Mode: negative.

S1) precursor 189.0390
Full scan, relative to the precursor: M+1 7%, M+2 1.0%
72.9915[17] = C2HO3-
81.0329[7] = C5H5O-
83.0485[11] = C5H7O-
87.0435[4] = C4H7O2-
97.0277[8] = C5H5O2-
99.0071[8] = C4H3O3-
99.0437[15] = C5H7O2-
115.0384[8] = C5H7O3-
127.0385[5] = C6H7O3-
129.0178[3] = C5H5O4-
143.0333[13] = C6H7O4-
145.0488[15] = C6H9O4-
171.0283[28] = C7H7O5-
189.0390[100] = precursor
Assignment: Composition C7H9O6-; not identified further. (p = 1.00). Eluted at 440 s. Energy setting: 30.

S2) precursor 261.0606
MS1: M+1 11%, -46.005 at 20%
85.0280[7] = C4H5O2-
171.0286[6] = C7H7O5-
173.0441[100] = C7H9O5-
261.0609[26] = precursor
Assignment: Composition C10H13O8-; not identified further. Another ion of the same compound would help confirm this. (p = 0.91). Eluted at 440 s. Energy setting: 30.

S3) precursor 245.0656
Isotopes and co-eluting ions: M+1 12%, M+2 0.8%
75.0069[3]
127.0383[3]
137.0227[43] = C7H5O3-
155.0335[4]
185.0441[100] = C8H9O5-
197.0436[4] = C9H9O5-
227.0555[10] = C10H11O6-
245.0655[25] = precursor
Assignment: Composition C10H13O7-; not identified further. (p = 0.99). Eluted at 441 s. Energy setting: 30.

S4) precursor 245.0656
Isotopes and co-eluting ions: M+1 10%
75.0070[3]
109.0280[3]
127.0389[4] = C6H7O3-
137.0229[49] = C7H5O3-
155.0341[5] = C7H7O4-
167.0342[5] = C8H7O4-
185.0440[100] = C8H9O5-
197.0441[5] = C9H9O5-
227.0557[5] = C10H11O6-
245.0658[22] = precursor
Assignment: Composition C10H13O7-; not identified further. (p = 0.99). Eluted at 444 s. Energy setting: 30.

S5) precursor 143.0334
69.0328[61] = C4H5O-
71.0121[100] = C3H3O2-
85.0281[100] = C4H5O2-
114.0560[54]
124.9868[65]
143.0349[69] = precursor
Assignment: Composition C6H7O4-; not identified further. (p = 0.92). Eluted at 446 s. Energy setting: 30.

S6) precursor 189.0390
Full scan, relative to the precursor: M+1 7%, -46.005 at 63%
72.9915[19] = C2HO3-
81.0329[9] = C5H5O-
87.0437[3] = C4H7O2-
97.0276[5] = C5H5O2-
99.0071[5] = C4H3O3-
99.0436[13] = C5H7O2-
115.0387[4] = C5H7O3-
127.0384[7] = C6H7O3-
129.0185[7] = C5H5O4-
143.0334[14] = C6H7O4-
145.0494[14] = C6H9O4-
153.0182[4] = C7H5O4-
171.0284[35] = C7H7O5-
189.0390[100] = precursor
Assignment: Composition C7H9O6-; not identified further. (p = 1.00). Eluted at 447 s. Energy setting: 30.

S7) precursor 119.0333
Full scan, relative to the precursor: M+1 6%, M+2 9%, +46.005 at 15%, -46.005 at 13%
59.0124[27] = C2H3O2-
71.0123[100] = C3H3O2-
102.8982[19]
Assignment: Composition C4H7O4-; not identified further. (p = 0.92). Eluted at 447 s. Energy setting: 30.

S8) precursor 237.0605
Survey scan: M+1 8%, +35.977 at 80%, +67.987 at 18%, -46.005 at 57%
59.0123[59] = C2H3O2-
69.0330[69] = C4H5O-
71.0122[16] = C3H3O2-
75.0071[83] = C2H3O3-
89.0230[12] = C3H5O3-
97.0278[76] = C5H5O2-
101.0226[18] = C4H5O3-
109.0279[13] = C6H5O2-
111.0073[62] = C5H3O3-
129.0177[81] = C5H5O4-
141.0178[100] = C6H5O4-
201.0395[88] = C8H9O6-
203.2106[13]
237.0599[67] = precursor
Assignment: Composition C8H13O8-; not identified further. (p = 1.00). Eluted at 448 s. Energy setting: 30.

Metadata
Organism: Homo sapiens
Instrument: Thermo Q Exactive Plus Orbitrap
Preparation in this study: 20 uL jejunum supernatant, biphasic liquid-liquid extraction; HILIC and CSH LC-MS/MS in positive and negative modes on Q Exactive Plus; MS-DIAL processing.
Time: time point 5
Method: HILIC, negative mode
Material: jejunum lumen supernatant
Sample: factor: Time point 5
Title: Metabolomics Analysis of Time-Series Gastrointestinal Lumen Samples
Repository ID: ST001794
